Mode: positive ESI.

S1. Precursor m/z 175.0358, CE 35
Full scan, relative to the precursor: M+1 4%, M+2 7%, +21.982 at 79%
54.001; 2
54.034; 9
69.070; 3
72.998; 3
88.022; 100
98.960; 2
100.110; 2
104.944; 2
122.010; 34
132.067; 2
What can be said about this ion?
Ion formula C6H11N2S2+; adduct and structure open. Confidence 1.00. Retention time: 7.9 min.

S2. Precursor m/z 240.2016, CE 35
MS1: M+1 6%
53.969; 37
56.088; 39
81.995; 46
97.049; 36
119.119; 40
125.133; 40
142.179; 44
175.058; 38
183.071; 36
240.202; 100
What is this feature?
No confident match or formula. Retention time: 7.9 min.

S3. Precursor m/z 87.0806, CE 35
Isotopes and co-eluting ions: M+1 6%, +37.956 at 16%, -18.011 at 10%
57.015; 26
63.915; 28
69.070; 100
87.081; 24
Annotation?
Ion formula C5H11O+; adduct and structure open. Confidence 1.00. Retention time: 8.0 min.
Possible structures for C5H10O [M+H]+ (probability): Cyclopentanol, OC1CCCC1: 33%; 2-methyl-3-buten-2-ol, C=CC(C)(C)O: 5%; 3-Methyl-3-buten-2-ol, (R)-, C=C(C)C(C)O: 3%; other: 59%

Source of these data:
Organism: Vibrio cholerae
Mass spectrometer: Thermo Fusion Orbitrap
Material: bacterial cells
Strain: N16961 background
Method: rp pos
Sample: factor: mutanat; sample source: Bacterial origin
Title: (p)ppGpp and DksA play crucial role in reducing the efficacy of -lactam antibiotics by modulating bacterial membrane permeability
